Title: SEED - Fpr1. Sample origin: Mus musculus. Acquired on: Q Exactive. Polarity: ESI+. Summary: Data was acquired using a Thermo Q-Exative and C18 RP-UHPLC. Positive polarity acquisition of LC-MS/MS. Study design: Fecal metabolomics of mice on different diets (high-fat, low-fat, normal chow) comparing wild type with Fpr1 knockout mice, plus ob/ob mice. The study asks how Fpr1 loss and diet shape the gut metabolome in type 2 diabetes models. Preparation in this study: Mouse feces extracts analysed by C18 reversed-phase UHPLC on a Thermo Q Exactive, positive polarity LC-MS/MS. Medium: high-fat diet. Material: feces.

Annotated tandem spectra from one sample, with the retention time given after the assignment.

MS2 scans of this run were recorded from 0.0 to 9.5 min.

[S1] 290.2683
56.0500 ... 5 (C3H6N+); 57.0703 ... 4 (C4H9+); 58.0655 ... 5 (C3H8N+); 74.0603 ... 6 (C3H8NO+); 88.0757 ... 8 (C4H10NO+); 122.0810 ... 5 (C4H12NO3+); 166.0858 ... 3; 242.2477 ... 33 (C15H32NO+ (CH4O2 lost))
272.2577 ... 3 (C16H34NO2+ (H2O lost)); 290.2684 ... 100 (precursor)
The ion is C16H36NO3+. Class: Organonitrogen compounds. tR 304 s.

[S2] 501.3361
107.0492 ... 100 (C7H7O+); 126.0220 ... 45 (C2H8NO3S+); 177.0183 ... 10 (C9H5O4+); 195.0289 ... 35 (C9H7O5+); 271.0595 ... 17; 313.0699 ... 30; 341.2844 ... 12 (C24H37O+); 395.1143 ... 19
407.1119 ... 22; 466.2997 ... 43 (C26H44NO4S+ (H2O + NH3 lost))
[M+NH4]+ of C26H45NO5S: Taurolithocholic acid, CC(CCC(=O)NCCS(=O)(=O)O)C1CCC2C3CCC4CC(O)CCC4(C)C3CCC12C, or an isomer much like it. tR 315 s.
Ranked candidates for C26H45NO5S [M+NH4]+: Taurolithocholic acid, CC(CCC(=O)NCCS(=O)(=O)O)C1CCC2C3CCC4CC(O)CCC4(C)C3CCC12C (0.22); CC(CCC(=O)NCCS(=O)(=O)O)C1CCC2C3CCC4CC(O)CCC4(C)C3CC(C)C12 (0.04); other (0.74)

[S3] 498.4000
57.0704 ... 25 (C4H9+); 71.0858 ... 23 (C5H11+); 85.1015 ... 17 (C6H13+); 89.0597 ... 100 (C4H9O2+); 90.9767 ... 20; 126.0218 ... 20; 133.0859 ... 57 (C6H13O3+); 177.1124 ... 12 (C8H17O4+)
337.2544 ... 14; 462.2696 ... 18
C25H56NO8+; most likely C25H52O8 as [M+NH4]+. No structure assigned. Class: Organooxygen compounds. tR 399 s.
Ranked candidates for C25H52O8 [M+NH4]+: CCCCCCCCCCCOCCOCCOCCOCCOCCOCCOCCO (0.47); other (0.53)

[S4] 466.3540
95.0855 ... 11 (C7H11+); 107.0854 ... 9 (C8H11+); 126.0219 ... 21; 159.1169 ... 12 (C12H15+); 201.1640 ... 12 (C15H21+); 213.1642 ... 8 (C16H21+); 395.2939 ... 9 (C27H39O2+ (H9NO3 lost)); 413.3051 ... 100 (C27H41O3+ (2 H2O + NH3 lost))
414.3087 ... 13; 431.3164 ... 30 (C27H43O4+ (H2O + NH3 lost))
C27H48NO5+; most likely C27H44O5 as [M+NH4]+. No structure assigned. Class: Steroids and steroid derivatives. tR 267 s.
Ranked candidates for C27H44O5 [M+NH4]+: CC(=CCCC(C)C1CCC2C3C(O)CC4CC(O)CCC4(C)C3CC(O)C12C)C(=O)O (0.07); CC(CCC(O)C(C)C(=O)O)C1CCC2C3C(O)C=C4CC(O)CCC4(C)C3CCC12C (0.07); other (0.86)

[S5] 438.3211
119.0855 ... 4 (C9H11+); 285.1851 ... 5; 349.2527 ... 9 (C25H33O+ (H11NO4 lost)); 367.2627 ... 43 (C25H35O2+ (H9NO3 lost)); 385.2743 ... 100 (C25H37O3+ (2 H2O + NH3 lost)); 386.2782 ... 14; 403.2847 ... 11 (C25H39O4+ (H2O + NH3 lost))
C25H44NO5+; most likely C25H40O5 as [M+NH4]+. No structure assigned. Class: Steroids and steroid derivatives. tR 303 s.
Ranked candidates for C25H40O5 [M+NH4]+: CC(CCC(=O)O)C1CCC2C1(C)C(O)CC1C3(C)CCC(=O)CC3CC(O)C12C (0.06); CC(CCC(=O)O)C1CCC2C3C(O)CC4CC(O)CCC4(C)C3(C)CC(=O)C12C (0.04); CC(CCC(=O)O)C1CCC2C3C(O)CC4CC(O)CCC4(C)C3CC3OC3C12C (0.03); other (0.87)

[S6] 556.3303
126.0220 ... 100 (C2H8NO3S+); 159.1169 ... 38 (C12H15+); 161.1323 ... 36 (C12H17+); 253.1945 ... 40; 269.1891 ... 45 (C19H25O+); 367.2979 ... 27; 377.2845 ... 68 (C27H37O+); 395.2960 ... 51 (C27H39O2+)
502.3000 ... 73; 520.3069 ... 61
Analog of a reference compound (CC(CCC(=O)NCCS(=O)(=O)O)C1CCC2C3CCC4CC(=O)CCC4(C)C3CC(O)C12C); mass difference +58.0419, +C3H6O. So [M+H]+ of C29H49NO7S. The formula is firmer than the structure. tR 265 s.

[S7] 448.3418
107.0858 ... 12 (C8H11+); 109.1015 ... 13 (C8H13+); 147.1172 ... 14 (C11H15+); 159.1170 ... 12 (C12H15+); 229.1585 ... 17 (C16H21O+); 243.1756 ... 13; 269.1904 ... 11; 395.2945 ... 45 (C27H39O2+ (2 H2O + NH3 lost))
413.3052 ... 100 (C27H41O3+ (H2O + NH3 lost)); 414.3090 ... 16
The ion is C27H46NO4+. Class: Steroids and steroid derivatives. tR 292 s.

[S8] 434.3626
81.0701 ... 20 (C6H9+); 95.0855 ... 21 (C7H11+); 121.1014 ... 17 (C9H13+); 161.1327 ... 25 (C12H17+); 175.1485 ... 17 (C13H19+); 189.1640 ... 17 (C14H21+); 201.1643 ... 16 (C15H21+); 215.1789 ... 17 (C16H23+)
243.2106 ... 19 (C18H27+); 399.3254 ... 100 (C27H43O2+ (H2O + NH3 lost))
The ion is C27H48NO3+. Class: Steroids and steroid derivatives. tR 342 s.
Ranked candidates for C27H44O3 [M+NH4]+: 3-hydroxy-5-cholestenoic acid, CC(CCCC(C)C1CCC2C3CC=C4CC(O)CCC4(C)C3CCC12C)C(=O)O (0.30); other (0.70)

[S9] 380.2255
69.0702 ... 11 (C5H9+); 75.0266 ... 85 (C3H7S+); 92.0529 ... 30 (C3H10NS+); 111.1169 ... 11 (C8H15+); 139.1119 ... 14 (C9H15O+); 151.0755 ... 100 (C9H11O2+); 191.1068 ... 48 (C12H15O2+); 230.1574 ... 67 (C12H24NOS+)
271.1693 ... 18 (C18H23O2+); 380.2259 ... 20 (precursor)
The ion is C21H34NO3S+. Class: Benzopyrans. tR 325 s.

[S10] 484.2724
109.1015 ... 4 (C8H13+); 126.0220 ... 54 (C2H8NO3S+); 151.0754 ... 100 (C9H11O2+); 175.1116 ... 10 (C12H15O+); 191.1067 ... 29 (C12H15O2+); 205.1227 ... 6 (C13H17O2+); 334.2035 ... 5 (C16H32NO4S+); 341.2468 ... 4 (C23H33O2+)
346.2058 ... 5 (C17H32NO4S+); 359.2582 ... 9 (C23H35O3+)
The ion is C25H42NO6S+. Class: Prenol lipids. tR 317 s.

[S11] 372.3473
57.0704 ... 33 (C4H9+); 69.0703 ... 70 (C5H9+); 81.0701 ... 53 (C6H9+); 83.0858 ... 65 (C6H11+); 90.9765 ... 61; 95.0855 ... 64 (C7H11+); 97.1012 ... 76 (C7H13+); 111.1167 ... 35 (C8H15+)
283.2625 ... 100 (C18H35O2+ (C4H11NO lost)); 319.3000 ... 37 (C22H39O+ (2 H2O + NH3 lost))
C22H46NO3+; most likely C22H42O3 as [M+NH4]+. No structure assigned. tR 397 s.
Ranked candidates for C22H42O3 [M+NH4]+: 6-heptadecyl-4-hydroxyoxan-2-one, CCCCCCCCCCCCCCCCCC1CC(O)CC(=O)O1 (0.10); other (0.90)

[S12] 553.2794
455.3125 ... 77 (C27H44NaO4+ (H2O4S lost)); 456.3146 ... 7; 473.3236 ... 100 (C27H46NaO5+ (SO3 lost)); 474.3243 ... 13
C27H46NaO8S+; most likely C27H46O8S as [M+Na]+. No structure assigned. Class: Steroids and steroid derivatives. tR 262 s.

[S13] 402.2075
109.1014 ... 3 (C8H13+); 121.1021 ... 2 (C9H13+); 127.1117 ... 3 (C8H15O+); 133.1003 ... 3 (C10H13+); 252.1385 ... 20 (C12H23NNaOS+); 355.2252 ... 3 (C21H32NaO3+ (HNS lost)); 402.2078 ... 100 (precursor)
C21H33NNaO3S+; most likely C21H33NO3S as [M+Na]+. No structure assigned. Class: Benzopyrans. Another ion of the same compound would help confirm this. tR 325 s.

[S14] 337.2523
85.0649 ... 7 (C5H9O+); 165.0914 ... 6; 183.1168 ... 8 (C14H15+); 209.1325 ... 100 (C16H17+); 210.1358 ... 8; 227.1431 ... 56 (C16H19O+); 293.2256 ... 7 (C22H29+ (C2H4O lost)); 319.2418 ... 61 (C24H31+ (H2O lost))
320.2451 ... 7; 337.2524 ... 47 (precursor)
Best ion formula, uncertain: C24H33O+. tR 296 s.

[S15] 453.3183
89.0594 ... 2; 115.0366 ... 32 (C3H8NaO3+); 198.0854 ... 2; 361.2714 ... 5 (C21H38NaO3+ (C3H8O3 lost)); 391.0537 ... 1; 453.3188 ... 100 (precursor)
C24H46NaO6+; most likely C24H46O6 as [M+Na]+. No structure assigned. tR 391 s.

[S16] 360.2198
81.0700 ... 31 (C6H9+); 95.0855 ... 45 (C7H11+); 131.0855 ... 20 (C10H11+); 201.1635 ... 29 (C15H21+); 211.1481 ... 29 (C16H19+); 223.1699 ... 27 (C14H23O2+); 229.1582 ... 31 (C16H21O+); 237.1851 ... 29 (C15H25O2+)
247.1691 ... 100 (C16H23O2+); 343.1937 ... 57 (C18H31O4S+ (NH3 lost))
Best ion formula, uncertain: C18H34NO4S+. tR 259 s.

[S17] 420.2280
130.0652 ... 25 (C9H8N+); 166.0863 ... 59 (C9H12NO2+); 180.1021 ... 16 (C10H14NO2+); 275.1640 ... 5 (C17H23O3+); 291.1701 ... 9 (C16H23N2O3+); 295.1435 ... 100 (C18H19N2O2+); 296.1467 ... 10
Best ion formula, uncertain: C25H30N3O3+. tR 290 s.

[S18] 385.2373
95.0853 ... 4 (C7H11+); 113.0960 ... 7 (C7H13O+); 145.1006 ... 7 (C11H13+); 155.0855 ... 4 (C12H11+); 173.0966 ... 10 (C12H13O+); 216.1138 ... 4 (C14H16O2+•); 323.1988 ... 4; 367.2281 ... 20 (C24H31O3+ (H2O lost))
367.2992 ... 12; 385.2370 ... 100 (precursor)
The ion is C24H33O4+. tR 294 s.

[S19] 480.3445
81.0700 ... 15 (C6H9+); 86.0965 ... 48 (C5H12N+); 95.0855 ... 19 (C7H11+); 104.1070 ... 100 (C5H14NO+); 109.1010 ... 14 (C8H13+); 124.9999 ... 27 (C2H6O4P+); 165.0911 ... 79 (C10H13O2+); 181.0257 ... 18 (C5H10O5P+)
184.0731 ... 35 (C5H15NO4P+); 480.3447 ... 62 (precursor)
C24H51NO6P+; most likely C24H50NO6P as [M+H]+. No structure assigned. Class: Glycerophospholipids. tR 387 s.

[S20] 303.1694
124.0757 ... 20 (C7H10NO+); 148.0755 ... 5 (C9H10NO+); 166.0862 ... 14 (C9H12NO2+); 180.1019 ... 78 (C10H14NO2+); 230.1411 ... 4; 243.1491 ... 94 (C15H19N2O+ (C2H4O2 lost)); 244.1527 ... 8; 303.1696 ... 100 (precursor)
C17H23N2O3+; most likely C17H22N2O3 as [M+H]+. No structure assigned. Class: Tetrapyrroles and derivatives. tR 276 s.
Ranked candidates for C17H22N2O3 [M+H]+: CCC1=C(C)C(=O)NC1=Cc1[nH]c(C)c(CCC(=O)O)c1C (0.17); CCC1=C(C)C(=O)NC1=Cc1[nH]c(C)c(CC(=O)OC)c1C (0.04); C=CC1=C(C)C(Cc2[nH]cc(CCC(=O)OC)c2C)NC1=O (0.04); other (0.75)

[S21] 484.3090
121.1012 ... 14 (C9H13+); 126.0219 ... 100 (C2H8NO3S+); 135.1167 ... 11 (C10H15+); 151.0753 ... 48; 162.1127 ... 40; 191.1073 ... 11; 323.2742 ... 14 (C24H35+); 341.2847 ... 18 (C24H37O+)
413.3061 ... 13; 466.2986 ... 55 (C26H44NO4S+ (H2O lost))
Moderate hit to Taurolithocholic acid, CC(CCC(=O)NCCS(=O)(=O)O)C1CCC2C3CCC4CC(O)CCC4(C)C3CCC12C; C26H45NO5S as [M+H]+. The formula is firmer than the structure. Compound class: Lipids and lipid-like molecules / Steroids and steroid derivatives. tR 315 s.

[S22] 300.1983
69.0702 ... 15 (C5H9+); 79.0544 ... 24 (C6H7+); 81.0700 ... 31 (C6H9+); 93.0699 ... 38 (C7H9+); 95.0854 ... 18 (C7H11+); 107.0856 ... 29 (C8H11+); 121.1010 ... 34 (C9H13+); 139.0755 ... 16 (C8H11O2+)
163.1480 ... 100 (C12H19+); 283.1715 ... 35 (C16H27O2S+ (NH3 lost))
The ion is C16H30NO2S+. tR 291 s.

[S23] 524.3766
59.0608 ... 22; 75.0265 ... 74 (C3H7S+); 92.0528 ... 23 (C3H10NS+); 109.1011 ... 10 (C8H13+); 135.1171 ... 10 (C10H15+); 165.0913 ... 100 (C10H13O2+); 227.1805 ... 12; 253.1946 ... 11 (C19H25+)
379.2978 ... 19; 470.3462 ... 52 (C30H48NOS+ (3 H2O lost))
C30H54NO4S+; most likely C30H53NO4S as [M+H]+. No structure assigned. Class: Steroids and steroid derivatives. tR 356 s.
Ranked candidates for C30H53NO4S [M+H]+: CSCCNC(=O)C(C)CCCC(C)C1CCC2C3C(O)CC4CC(O)CCC4(C)C3CC(O)C12C (in silico) (0.15); other (0.85)

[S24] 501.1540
107.0491 ... 100 (C7H7O+); 126.0219 ... 51; 151.0755 ... 36 (C9H11O2+); 195.0291 ... 32 (C9H7O5+); 271.0595 ... 14 (C15H11O5+); 301.0713 ... 8 (C16H13O6+); 313.0702 ... 35 (C17H13O6+); 395.1124 ... 21 (C22H19O7+)
407.1153 ... 30; 466.2967 ... 20
C29H25O8+; most likely C29H24O8 as [M+H]+. No structure assigned. Class: Diarylheptanoids. tR 317 s.
Ranked candidates for C29H24O8 [M+H]+: gericudranin D, O=C1c2c(O)c(Cc3ccc(O)cc3)c(O)c(Cc3ccc(O)cc3)c2OC(c2ccc(O)cc2)C1O (0.13); other (0.87)

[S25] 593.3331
180.1019 ... 50 (C10H14NO2+); 181.1046 ... 6; 301.1541 ... 100 (C17H21N2O3+); 302.1579 ... 17
The ion is C33H45N4O6+. Class: Tetrapyrroles and derivatives. tR 391 s.
